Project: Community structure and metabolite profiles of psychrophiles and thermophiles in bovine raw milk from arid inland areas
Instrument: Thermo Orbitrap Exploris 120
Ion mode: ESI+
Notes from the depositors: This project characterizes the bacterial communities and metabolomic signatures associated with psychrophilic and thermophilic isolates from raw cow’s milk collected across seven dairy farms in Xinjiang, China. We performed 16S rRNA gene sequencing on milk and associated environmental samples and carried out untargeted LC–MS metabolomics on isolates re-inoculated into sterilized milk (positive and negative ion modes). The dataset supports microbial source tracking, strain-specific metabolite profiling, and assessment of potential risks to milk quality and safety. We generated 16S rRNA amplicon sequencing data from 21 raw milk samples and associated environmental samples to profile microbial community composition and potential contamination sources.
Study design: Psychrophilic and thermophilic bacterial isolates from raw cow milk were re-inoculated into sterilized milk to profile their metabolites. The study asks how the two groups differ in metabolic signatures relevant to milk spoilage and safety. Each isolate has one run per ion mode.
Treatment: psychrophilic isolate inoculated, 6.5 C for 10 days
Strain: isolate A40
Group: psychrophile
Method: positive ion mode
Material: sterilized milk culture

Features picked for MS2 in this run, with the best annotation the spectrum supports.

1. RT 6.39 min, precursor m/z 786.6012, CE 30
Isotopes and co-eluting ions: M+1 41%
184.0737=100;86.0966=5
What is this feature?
[M+H]+ of PC 36:2, C44H84NO8P (rule-based lipid annotation).
Annotated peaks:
  184.0737 C5H15NO4P+
  86.0966 C5H12N+

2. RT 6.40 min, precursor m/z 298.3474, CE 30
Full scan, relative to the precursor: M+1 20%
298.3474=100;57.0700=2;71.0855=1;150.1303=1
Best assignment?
Ion formula C20H44N+; adduct and structure open. Likely class: Organonitrogen compounds. Confidence 1.00.
Annotated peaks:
  298.3474 precursor
  71.0855 C5H11+
  57.0700 C4H9+

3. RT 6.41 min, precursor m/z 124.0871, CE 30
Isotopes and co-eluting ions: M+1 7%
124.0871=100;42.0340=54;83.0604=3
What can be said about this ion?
C6H10N3+; most likely C6H9N3 as [M+H]+. No structure assigned. Confidence 0.92.
Annotated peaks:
  124.0871 precursor
  83.0604 C4H7N2+ (loss of C2H3N)
  42.0340 C2H4N+ (loss of C4H6N2)
Structure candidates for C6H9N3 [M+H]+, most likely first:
  2,4,6-trimethyl-1,3,5-triazine, Cc1nc(C)nc(C)n1 0.43
  3,3'-Iminobispropanenitrile, N#CCCNCCC#N 0.10
  2,5-dimethylpyrimidin-4-amine, Cc1ncc(C)c(N)n1 0.03
  something else 0.44

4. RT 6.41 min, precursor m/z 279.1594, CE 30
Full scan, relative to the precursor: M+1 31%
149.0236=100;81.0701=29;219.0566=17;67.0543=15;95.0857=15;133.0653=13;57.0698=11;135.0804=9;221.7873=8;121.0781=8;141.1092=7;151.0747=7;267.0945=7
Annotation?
Ion formula C16H23O4+; adduct and structure open. Likely class: Benzene and substituted derivatives. Confidence 0.99.
Annotated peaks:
  151.0747 C9H11O2+
  149.0236 C8H5O3+
  135.0804 C9H11O+
  133.0653 C9H9O+
  95.0857 C7H11+
  81.0701 C6H9+
  67.0543 C5H7+
  57.0698 C4H9+
Structure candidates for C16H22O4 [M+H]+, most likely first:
  Dibutyl phthalate, CCCCOC(=O)c1ccccc1C(=O)OCCCC 0.30
  Diisobutyl phthalate, CC(C)COC(=O)c1ccccc1C(=O)OCC(C)C 0.07
  Octyl hydrogen phthalate, CCCCCCCCOC(=O)c1ccccc1C(=O)O 0.05
  something else 0.58

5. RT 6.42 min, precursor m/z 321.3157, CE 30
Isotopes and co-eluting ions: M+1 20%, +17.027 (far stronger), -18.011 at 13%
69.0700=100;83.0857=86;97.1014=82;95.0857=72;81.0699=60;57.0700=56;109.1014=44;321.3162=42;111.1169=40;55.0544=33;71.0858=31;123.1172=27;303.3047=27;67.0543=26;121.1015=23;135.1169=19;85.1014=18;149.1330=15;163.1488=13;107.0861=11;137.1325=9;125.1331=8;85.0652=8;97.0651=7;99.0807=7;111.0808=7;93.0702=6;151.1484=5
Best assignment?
Ion formula C22H41O+; adduct and structure open. Likely class: Fatty Acyls. Confidence 1.00.
Annotated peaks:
  321.3162 precursor
  303.3047 C22H39+ (loss of H2O)
  163.1488 C12H19+
  151.1484 C11H19+
  149.1330 C11H17+
  137.1325 C10H17+
  135.1169 C10H15+
  125.1331 C9H17+
  123.1172 C9H15+
  121.1015 C9H13+
  111.1169 C8H15+
  111.0808 C7H11O+
  109.1014 C8H13+
  107.0861 C8H11+
  99.0807 C6H11O+
  97.1014 C7H13+
  97.0651 C6H9O+
  95.0857 C7H11+
  93.0702 C7H9+
  85.1014 C6H13+
  85.0652 C5H9O+
  83.0857 C6H11+
  81.0699 C6H9+
  71.0858 C5H11+
  69.0700 C5H9+
  67.0543 C5H7+
  57.0700 C4H9+
  55.0544 C4H7+

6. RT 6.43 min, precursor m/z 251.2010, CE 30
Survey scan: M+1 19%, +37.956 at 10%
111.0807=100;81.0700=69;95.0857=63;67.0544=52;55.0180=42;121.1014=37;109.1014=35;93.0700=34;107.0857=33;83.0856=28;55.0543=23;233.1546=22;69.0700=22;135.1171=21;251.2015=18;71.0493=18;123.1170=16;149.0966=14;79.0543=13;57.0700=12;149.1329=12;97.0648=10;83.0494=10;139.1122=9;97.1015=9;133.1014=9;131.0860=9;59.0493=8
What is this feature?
Ion formula C16H27O2+; adduct and structure open. Likely class: Fatty Acyls. Confidence 1.00.
Annotated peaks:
  251.2015 precursor
  149.1329 C11H17+
  149.0966 C10H13O+
  139.1122 C9H15O+
  135.1171 C10H15+
  133.1014 C10H13+
  131.0860 C10H11+
  123.1170 C9H15+
  121.1014 C9H13+
  111.0807 C7H11O+
  109.1014 C8H13+
  107.0857 C8H11+
  97.1015 C7H13+
  97.0648 C6H9O+
  95.0857 C7H11+
  93.0700 C7H9+
  83.0856 C6H11+
  83.0494 C5H7O+
  81.0700 C6H9+
  79.0543 C6H7+
  71.0493 C4H7O+
  69.0700 C5H9+
  67.0544 C5H7+
  59.0493 C3H7O+
  57.0700 C4H9+
  55.0543 C4H7+
  55.0180 C3H3O+

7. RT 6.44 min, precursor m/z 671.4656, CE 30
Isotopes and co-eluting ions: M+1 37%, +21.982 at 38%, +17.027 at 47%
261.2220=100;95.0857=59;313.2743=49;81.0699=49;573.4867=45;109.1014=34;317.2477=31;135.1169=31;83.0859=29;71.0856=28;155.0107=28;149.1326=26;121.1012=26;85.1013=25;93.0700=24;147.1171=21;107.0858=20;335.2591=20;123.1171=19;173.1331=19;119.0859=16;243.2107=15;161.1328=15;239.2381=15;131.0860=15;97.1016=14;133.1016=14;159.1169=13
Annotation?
C37H68O8P+; most likely C37H67O8P as [M+H]+. No structure assigned. Likely class: Glycerophospholipids. Confidence 0.99.
Annotated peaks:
  335.2591 C21H35O3+
  317.2477 C21H33O2+
  313.2743 C19H37O3+
  261.2220 C18H29O+
  243.2107 C18H27+
  239.2381 C16H31O+
  173.1331 C13H17+
  161.1328 C12H17+
  159.1169 C12H15+
  155.0107 C3H8O5P+
  149.1326 C11H17+
  147.1171 C11H15+
  135.1169 C10H15+
  133.1016 C10H13+
  131.0860 C10H11+
  123.1171 C9H15+
  121.1012 C9H13+
  119.0859 C9H11+
  109.1014 C8H13+
  107.0858 C8H11+
  97.1016 C7H13+
  95.0857 C7H11+
  93.0700 C7H9+
  85.1013 C6H13+
  83.0859 C6H11+
  81.0699 C6H9+
  71.0856 C5H11+

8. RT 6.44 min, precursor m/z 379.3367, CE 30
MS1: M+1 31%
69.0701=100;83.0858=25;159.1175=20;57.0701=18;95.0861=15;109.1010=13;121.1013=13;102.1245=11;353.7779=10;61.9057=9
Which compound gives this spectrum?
Ion formula C28H43+; adduct and structure open. Likely class: Steroids and steroid derivatives. Confidence 0.99.
Annotated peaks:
  159.1175 C12H15+
  121.1013 C9H13+
  109.1010 C8H13+
  95.0861 C7H11+
  83.0858 C6H11+
  69.0701 C5H9+
  57.0701 C4H9+

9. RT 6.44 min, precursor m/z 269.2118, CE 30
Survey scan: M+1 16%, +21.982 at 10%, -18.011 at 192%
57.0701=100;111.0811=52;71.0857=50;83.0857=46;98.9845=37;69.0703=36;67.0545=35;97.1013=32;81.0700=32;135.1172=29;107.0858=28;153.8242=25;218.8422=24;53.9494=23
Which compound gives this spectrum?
Ion formula C16H29O3+; adduct and structure open. Confidence 0.99.
Annotated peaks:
  135.1172 C10H15+
  111.0811 C7H11O+
  107.0858 C8H11+
  97.1013 C7H13+
  83.0857 C6H11+
  81.0700 C6H9+
  71.0857 C5H11+
  69.0703 C5H9+
  67.0545 C5H7+
  57.0701 C4H9+

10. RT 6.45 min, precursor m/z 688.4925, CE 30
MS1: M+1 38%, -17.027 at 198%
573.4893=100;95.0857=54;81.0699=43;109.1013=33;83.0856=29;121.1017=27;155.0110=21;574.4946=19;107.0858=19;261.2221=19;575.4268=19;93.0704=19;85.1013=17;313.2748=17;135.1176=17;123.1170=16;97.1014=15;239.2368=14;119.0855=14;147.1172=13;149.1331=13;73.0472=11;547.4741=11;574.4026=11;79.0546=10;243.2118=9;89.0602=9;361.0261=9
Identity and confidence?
Ion formula C37H71NO8P+; adduct and structure open. Likely class: Glycerophospholipids. Confidence 0.97.
Annotated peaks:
  574.4026 C34H57NO4P+
  547.4741 C35H63O4+
  313.2748 C19H37O3+
  261.2221 C18H29O+
  243.2118 C18H27+
  239.2368 C16H31O+
  155.0110 C3H8O5P+
  149.1331 C11H17+
  147.1172 C11H15+
  135.1176 C10H15+
  123.1170 C9H15+
  121.1017 C9H13+
  119.0855 C9H11+
  109.1013 C8H13+
  107.0858 C8H11+
  97.1014 C7H13+
  95.0857 C7H11+
  93.0704 C7H9+
  85.1013 C6H13+
  83.0856 C6H11+
  81.0699 C6H9+
  79.0546 C6H7+

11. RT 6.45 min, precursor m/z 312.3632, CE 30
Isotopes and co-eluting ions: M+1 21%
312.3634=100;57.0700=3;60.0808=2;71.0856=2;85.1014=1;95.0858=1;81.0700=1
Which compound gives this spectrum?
Ion formula C21H46N+; adduct and structure open. Likely class: Organonitrogen compounds. Confidence 0.97.
Annotated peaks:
  312.3634 precursor
  85.1014 C6H13+
  71.0856 C5H11+
  60.0808 C3H10N+
  57.0700 C4H9+

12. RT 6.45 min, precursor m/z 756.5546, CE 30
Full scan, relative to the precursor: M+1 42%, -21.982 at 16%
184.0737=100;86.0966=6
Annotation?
Fragments are those of a phosphatidylcholine. Mass fits PC 34:3, C42H78NO8P, as [M+H]+. Only the total of carbons and double bonds is known.
Annotated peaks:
  184.0737 C5H15NO4P+
  86.0966 C5H12N+
